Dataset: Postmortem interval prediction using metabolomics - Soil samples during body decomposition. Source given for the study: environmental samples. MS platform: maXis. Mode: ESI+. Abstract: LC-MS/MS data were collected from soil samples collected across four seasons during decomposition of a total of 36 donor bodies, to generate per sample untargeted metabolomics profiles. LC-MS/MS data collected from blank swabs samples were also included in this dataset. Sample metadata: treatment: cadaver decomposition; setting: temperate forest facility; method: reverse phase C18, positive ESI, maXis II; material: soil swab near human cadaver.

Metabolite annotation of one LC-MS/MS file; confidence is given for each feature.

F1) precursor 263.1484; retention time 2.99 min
	(97.102, 23) [C7H13+ (C5H10O6 lost)]
	(125.099, 23)
	(171.103, 17) [C9H15O3+ (C3H8O3 lost)]
	(189.060, 7)
	(189.111, 44) [C9H17O4+ (C3H6O2 lost)]
	(227.125, 68) [C12H19O4+ (2 H2O lost)]
	(228.101, 7)
	(228.131, 14)
	(245.136, 100) [C12H21O5+ (H2O lost)]
	(246.140, 26)
What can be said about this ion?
Likely formula C12H22O6 ([M+H]+, ion C12H23O6+). Likely class: Hydroxy acids and derivatives. Confidence 0.97.

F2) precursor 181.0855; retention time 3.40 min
	(105.010, 22)
	(105.033, 100) [C7H5O+ (C3H8O2 lost)]
	(106.042, 14)
	(123.046, 20) [C7H7O2+ (C3H6O lost)]
	(159.950, 6)
	(159.974, 11)
	(163.074, 33) [C10H11O2+ (H2O lost)]
	(163.118, 9)
	(164.080, 12)
	(181.085, 69) [precursor]
Annotation?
Likely formula C10H12O3 ([M+H]+, ion C10H13O3+). Confidence 0.93.
Candidates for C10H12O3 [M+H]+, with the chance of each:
- 0.46 2-hydroxypropyl benzoate, CC(O)COC(=O)c1ccccc1
- 0.03 1-hydroxypropan-2-yl benzoate, CC(CO)OC(=O)c1ccccc1
- 0.51 not listed

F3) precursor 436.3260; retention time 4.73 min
	(198.184, 100) [C12H24NO+]
	(199.183, 11)
	(282.190, 4) [C12H28NO6+ (C10H18O lost)]
	(436.328, 51) [precursor]
What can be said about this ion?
Likely formula C22H45NO7 ([M+H]+, ion C22H46NO7+). Confidence 0.97.
Candidates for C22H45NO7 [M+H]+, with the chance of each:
- 0.23 CCCCCCCCCC(=O)NCCOCCOCCOCCOCCOCCO (in silico)
- 0.77 not listed

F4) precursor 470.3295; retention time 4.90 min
	(133.087, 3)
	(171.137, 100) [C10H19O2+]
	(172.141, 10)
	(261.113, 2)
	(453.306, 23) [C22H45O9+ (NH3 lost)]
	(454.307, 9)
	(470.329, 23) [precursor]
Best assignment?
Likely formula C22H44O9 ([M+NH4]+, ion C22H48NO9+). Likely class: Fatty Acyls. Confidence 0.99.
Candidates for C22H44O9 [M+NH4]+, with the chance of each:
- 0.49 CCCCCCCC(=O)OCCOCCOCCOCCOCCOCCOCCO
- 0.25 CCCCC(CC)C(=O)OCCOCCOCCOCCOCCOCCOCCO
- 0.26 not listed

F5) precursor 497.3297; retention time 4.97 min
	(133.087, 5) [C6H13O3+]
	(171.138, 100) [C10H19O2+]
	(172.138, 13)
	(173.139, 4)
	(211.140, 4)
	(261.107, 7)
	(261.186, 4)
	(477.300, 4)
	(479.242, 4)
	(497.330, 9) [precursor]
What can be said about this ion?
The ion is C24H49O10+. Another ion of the same compound would help confirm this. Confidence 0.94.

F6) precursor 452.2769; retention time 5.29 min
	(209.080, 7) [C11H13O4+]
	(211.099, 4)
	(215.156, 5)
	(233.078, 4)
	(257.158, 4)
	(311.212, 16)
	(311.257, 100) [C19H35O3+ (C2H8NO4P lost)]
	(312.258, 12)
	(435.263, 4)
	(452.277, 12) [precursor]
Best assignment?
lysophosphatidylethanolamine; LPE 16:1; C21H42NO7P; [M+H]+.

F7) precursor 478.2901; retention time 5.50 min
	(118.082, 6)
	(171.127, 6)
	(337.270, 100) [C21H37O3+ (C2H8NO4P lost)]
	(338.239, 8)
	(338.274, 44)
	(339.287, 6) [C21H39O3+ (C2H6NO4P lost)]
	(341.173, 6) [C14H30O7P+ (C9H15N lost)]
	(457.281, 6)
	(475.296, 6)
	(476.214, 7)
Which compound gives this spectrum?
Level 3: LPE 18:2 | C23H44NO7P | [M+H]+. The chain is known only by its carbons and double bonds.

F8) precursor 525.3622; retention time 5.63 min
	(133.089, 6)
	(177.114, 3)
	(199.168, 100) [C12H23O2+]
	(200.171, 16)
	(201.181, 3)
	(525.363, 13) [precursor]
Best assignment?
The ion is C26H53O10+. Likely class: Fatty Acyls. Confidence 0.99.

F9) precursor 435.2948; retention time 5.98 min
	(89.060, 19) [C4H9O2+]
	(145.123, 52) [C8H17O2+]
	(155.071, 44) [C8H11O3+]
	(157.086, 18) [C8H13O3+]
	(163.134, 99) [C8H19O3+]
	(217.107, 49) [C10H17O5+]
	(255.159, 53)
	(273.169, 39) [C14H25O5+ (C8H18O3 lost)]
	(317.196, 100) [C16H29O6+ (C6H14O2 lost)]
	(318.199, 18)
Best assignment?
Bis[2-(2-butoxyethoxy)ethyl] hexandioate, C22H42O8, [M+H]+, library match (level 2). SMILES CCCCOCCOCCOC(=O)CCCCC(=O)OCCOCCOCCCC No standard was run, so an isomer is possible.

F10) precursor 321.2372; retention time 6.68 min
	(89.017, 11)
	(98.984, 34)
	(145.085, 100) [C7H13O3+ (C11H21Na lost)]
	(146.094, 5)
	(181.066, 10)
	(193.133, 7)
	(201.151, 24) [C11H21O3+ (C7H13Na lost)]
	(303.221, 25)
	(304.222, 18)
	(321.235, 26)
Best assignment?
The ion is C18H34NaO3+. Another ion of the same compound would help confirm this. Confidence 0.91.

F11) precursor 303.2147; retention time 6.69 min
	(89.024, 25) [C3H5O3+]
	(145.086, 100) [C7H13O3+ (C9H18O2 lost)]
	(146.090, 8)
	(173.082, 3)
	(201.150, 14) [C11H21O3+ (C5H10O2 lost)]
	(219.156, 3)
	(247.150, 3)
	(303.212, 3)
Identity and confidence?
Likely formula C16H30O5 ([M+H]+, ion C16H31O5+). Likely class: Fatty Acyls. Confidence 0.99.
Candidates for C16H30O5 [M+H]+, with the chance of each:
- 0.50 dibutyl 2-butoxybutanedioate, CCCCOC(=O)CC(OCCCC)C(=O)OCCCC
- 0.15 bis(2-methylpropyl) 2-(2-methylpropoxy)butanedioate, CC(C)COC(=O)CC(OCC(C)C)C(=O)OCC(C)C
- 0.35 not listed

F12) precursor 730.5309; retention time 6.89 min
	(105.045, 4)
	(133.079, 7)
	(227.204, 5)
	(255.174, 5) [C18H23O+]
	(255.229, 100) [C16H31O2+]
	(256.238, 15)
	(669.472, 14) [C34H69O12+ (C2H7NO lost)]
	(670.463, 7)
	(713.513, 10) [C36H73O13+ (NH3 lost)]
	(730.528, 43) [precursor]
Best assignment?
The ion is C36H76NO13+. Another ion of the same compound would help confirm this. Confidence 0.90.

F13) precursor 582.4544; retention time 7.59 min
	(185.097, 3)
	(244.980, 3)
	(262.987, 3)
	(283.210, 11)
	(283.262, 100) [C18H35O2+]
	(284.261, 29) [C17H34NO2+]
	(565.426, 13) [C30H61O9+ (NH3 lost)]
	(566.385, 6)
	(566.436, 6)
	(582.451, 31) [precursor]
What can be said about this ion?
The ion is C30H64NO9+. Likely class: Fatty Acyls. Confidence 0.99.

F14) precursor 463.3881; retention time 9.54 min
	(98.984, 100) [H4O4P+]
	(116.995, 4)
	(211.109, 21) [C8H20O4P+]
	(212.111, 3)
	(239.141, 8)
	(323.232, 14) [C16H36O4P+ (C10H20 lost)]
	(324.241, 3)
	(351.263, 16) [C18H40O4P+ (C8H16 lost)]
	(352.263, 2)
	(463.390, 28) [precursor]
Best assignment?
Likely formula C26H55O4P ([M+H]+, ion C26H56O4P+). Likely class: Organic phosphoric acids and derivatives. Confidence 0.96.
Candidates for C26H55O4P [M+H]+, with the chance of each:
- 0.46 decyl dioctyl phosphate, CCCCCCCCCCOP(=O)(OCCCCCCCC)OCCCCCCCC
- 0.08 decyl bis(6-methylheptyl) phosphate, CCCCCCCCCCOP(=O)(OCCCCCC(C)C)OCCCCCC(C)C
- 0.03 bis(2-ethylhexyl) 8-methylnonyl phosphate, CCCCC(CC)COP(=O)(OCCCCCCCC(C)C)OCC(CC)CCCC
- 0.03 CCCCCCCCCCOP(=O)(OCC(CC)CCCC)OCC(CC)CCCC (in silico)
- 0.40 not listed
